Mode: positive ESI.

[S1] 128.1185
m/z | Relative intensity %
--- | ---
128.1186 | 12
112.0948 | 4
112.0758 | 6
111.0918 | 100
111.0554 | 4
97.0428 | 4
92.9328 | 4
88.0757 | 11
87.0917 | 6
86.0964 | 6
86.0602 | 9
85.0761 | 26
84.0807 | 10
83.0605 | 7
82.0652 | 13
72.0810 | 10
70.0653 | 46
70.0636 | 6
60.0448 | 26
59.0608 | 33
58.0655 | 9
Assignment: C6H14N3+; most likely C6H13N3 as [M+H]+. No structure assigned. Confidence 0.84. Retention time: 6.7 min.
Fragment ions: 128.1186 = C6H14N3+ precursor; 111.0918 = C6H11N2+; 87.0917 = C4H11N2+; 86.0964 = C5H12N+; 85.0761 = C4H9N2+; 84.0807 = C5H10N+; 83.0605 = C4H7N2+; 82.0652 = C5H8N+; 72.0810 = C4H10N+; 70.0653 = C4H8N+; 59.0608 = C2H7N2+; 58.0655 = C3H8N+

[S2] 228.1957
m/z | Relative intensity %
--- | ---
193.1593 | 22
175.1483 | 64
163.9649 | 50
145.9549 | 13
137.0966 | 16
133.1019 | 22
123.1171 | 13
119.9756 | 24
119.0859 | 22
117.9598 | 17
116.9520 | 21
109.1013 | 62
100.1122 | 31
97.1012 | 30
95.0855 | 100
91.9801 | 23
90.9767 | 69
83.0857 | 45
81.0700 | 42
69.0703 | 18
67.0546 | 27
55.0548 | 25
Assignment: Composition C13H26NO2+; not identified further. Confidence 1.00. Retention time: 6.8 min.
Fragment ions: 193.1593 = C13H21O+; 175.1483 = C13H19+; 133.1019 = C10H13+; 123.1171 = C9H15+; 119.0859 = C9H11+; 109.1013 = C8H13+; 100.1122 = C6H14N+; 97.1012 = C7H13+; 95.0855 = C7H11+; 83.0857 = C6H11+; 81.0700 = C6H9+; 69.0703 = C5H9+; 67.0546 = C5H7+; 55.0548 = C4H7+

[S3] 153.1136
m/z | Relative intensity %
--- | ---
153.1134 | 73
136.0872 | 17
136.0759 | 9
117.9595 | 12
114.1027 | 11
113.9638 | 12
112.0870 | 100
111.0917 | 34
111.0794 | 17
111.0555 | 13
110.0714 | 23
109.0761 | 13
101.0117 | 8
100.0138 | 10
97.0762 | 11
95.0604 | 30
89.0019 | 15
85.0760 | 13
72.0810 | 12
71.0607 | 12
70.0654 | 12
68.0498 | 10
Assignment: Composition C7H13N4+; not identified further. Confidence 1.00. Retention time: 6.8 min.
Fragment ions: 153.1134 = C7H13N4+ precursor; 136.0872 = C7H10N3+; 114.1027 = C5H12N3+; 112.0870 = C5H10N3+; 111.0917 = C6H11N2+; 110.0714 = C5H8N3+; 109.0761 = C6H9N2+; 97.0762 = C5H9N2+; 95.0604 = C5H7N2+; 85.0760 = C4H9N2+; 72.0810 = C4H10N+; 71.0607 = C3H7N2+; 70.0654 = C4H8N+; 68.0498 = C4H6N+

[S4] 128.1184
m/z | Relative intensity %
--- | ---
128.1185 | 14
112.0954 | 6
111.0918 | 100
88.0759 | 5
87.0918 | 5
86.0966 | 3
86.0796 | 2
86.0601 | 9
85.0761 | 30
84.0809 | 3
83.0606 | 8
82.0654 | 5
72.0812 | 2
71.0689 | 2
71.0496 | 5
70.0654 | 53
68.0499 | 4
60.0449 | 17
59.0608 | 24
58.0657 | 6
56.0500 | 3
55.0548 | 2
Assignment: Composition C6H14N3+; not identified further. Confidence 1.00. Retention time: 6.9 min.
Chance of each structure for C6H13N3 [M+H]+: 2-(2-methyl-4,5-dihydroimidazol-1-yl)ethanamine, CC1=NCCN1CCN 0.10; other 0.90
Fragment ions: 128.1185 = C6H14N3+ precursor; 111.0918 = C6H11N2+; 87.0918 = C4H11N2+; 85.0761 = C4H9N2+; 83.0606 = C4H7N2+; 82.0654 = C5H8N+; 70.0654 = C4H8N+; 59.0608 = C2H7N2+; 58.0657 = C3H8N+

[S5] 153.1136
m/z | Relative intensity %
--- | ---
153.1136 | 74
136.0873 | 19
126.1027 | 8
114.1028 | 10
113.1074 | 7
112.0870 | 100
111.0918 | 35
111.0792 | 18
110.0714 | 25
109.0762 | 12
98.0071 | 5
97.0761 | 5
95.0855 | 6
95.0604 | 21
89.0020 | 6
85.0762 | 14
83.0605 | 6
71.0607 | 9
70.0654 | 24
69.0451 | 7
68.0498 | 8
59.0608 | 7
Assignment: Composition C7H13N4+; not identified further. Confidence 1.00. Retention time: 7.0 min.
Fragment ions: 153.1136 = C7H13N4+ precursor; 136.0873 = C7H10N3+; 126.1027 = C6H12N3+; 114.1028 = C5H12N3+; 113.1074 = C6H13N2+; 112.0870 = C5H10N3+; 111.0918 = C6H11N2+; 110.0714 = C5H8N3+; 109.0762 = C6H9N2+; 97.0761 = C5H9N2+; 95.0604 = C5H7N2+; 85.0762 = C4H9N2+; 83.0605 = C4H7N2+; 71.0607 = C3H7N2+; 70.0654 = C4H8N+; 69.0451 = C3H5N2+; 68.0498 = C4H6N+; 59.0608 = C2H7N2+

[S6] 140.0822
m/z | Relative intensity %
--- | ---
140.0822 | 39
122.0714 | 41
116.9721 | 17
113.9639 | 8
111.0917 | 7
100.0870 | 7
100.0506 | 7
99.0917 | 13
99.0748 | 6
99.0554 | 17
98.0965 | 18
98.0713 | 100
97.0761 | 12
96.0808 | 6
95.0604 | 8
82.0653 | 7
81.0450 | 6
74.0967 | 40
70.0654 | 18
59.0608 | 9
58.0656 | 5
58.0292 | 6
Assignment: C6H10N3O+; most likely C6H9N3O as [M+H]+. No structure assigned. Confidence 0.91. Retention time: 7.0 min.
Fragment ions: 140.0822 = C6H10N3O+ precursor; 122.0714 = C6H8N3+; 100.0506 = C3H6N3O+; 99.0554 = C4H7N2O+; 98.0713 = C4H8N3+; 97.0761 = C5H9N2+; 95.0604 = C5H7N2+; 82.0653 = C5H8N+; 81.0450 = C4H5N2+; 70.0654 = C4H8N+; 59.0608 = C2H7N2+; 58.0656 = C3H8N+; 58.0292 = C2H4NO+

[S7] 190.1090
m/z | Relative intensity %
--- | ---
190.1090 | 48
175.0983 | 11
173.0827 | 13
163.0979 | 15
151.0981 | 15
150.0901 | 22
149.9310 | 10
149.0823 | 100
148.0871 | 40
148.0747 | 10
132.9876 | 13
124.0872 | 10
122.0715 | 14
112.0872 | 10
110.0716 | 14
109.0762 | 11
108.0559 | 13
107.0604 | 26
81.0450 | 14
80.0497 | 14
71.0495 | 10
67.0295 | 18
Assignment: Composition C9H12N5+; not identified further. Confidence 0.99. Retention time: 7.1 min.
Fragment ions: 190.1090 = C9H12N5+ precursor; 173.0827 = C9H9N4+; 163.0979 = C8H11N4+; 151.0981 = C7H11N4+; 150.0901 = C7H10N4+•; 149.0823 = C7H9N4+; 148.0871 = C8H10N3+; 148.0747 = C7H8N4+•; 124.0872 = C6H10N3+; 122.0715 = C6H8N3+; 112.0872 = C5H10N3+; 110.0716 = C5H8N3+; 109.0762 = C6H9N2+; 108.0559 = C5H6N3+; 107.0604 = C6H7N2+; 81.0450 = C4H5N2+; 80.0497 = C5H6N+; 67.0295 = C3H3N2+

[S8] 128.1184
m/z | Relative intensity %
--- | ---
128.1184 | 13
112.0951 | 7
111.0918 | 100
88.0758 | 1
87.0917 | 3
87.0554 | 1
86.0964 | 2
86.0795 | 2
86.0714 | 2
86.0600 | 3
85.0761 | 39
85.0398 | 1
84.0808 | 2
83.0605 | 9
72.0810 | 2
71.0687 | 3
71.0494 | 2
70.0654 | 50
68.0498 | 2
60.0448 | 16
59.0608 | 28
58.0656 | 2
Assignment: Composition C6H14N3+; not identified further. Confidence 1.00. Retention time: 7.1 min.
Chance of each structure for C6H13N3 [M+H]+: 2-(2-methyl-4,5-dihydroimidazol-1-yl)ethanamine, CC1=NCCN1CCN 0.10; other 0.90
Fragment ions: 128.1184 = C6H14N3+ precursor; 111.0918 = C6H11N2+; 85.0761 = C4H9N2+; 83.0605 = C4H7N2+; 70.0654 = C4H8N+; 59.0608 = C2H7N2+

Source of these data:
Sample origin: Mus musculus
Instrument: Q Exactive
Preparation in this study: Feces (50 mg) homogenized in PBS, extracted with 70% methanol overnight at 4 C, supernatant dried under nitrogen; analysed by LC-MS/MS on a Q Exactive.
Run details: treatment: mono-colonized with Streptococcus mitis; material: feces
Data set: Mono-Colonized GF Reporter Mice
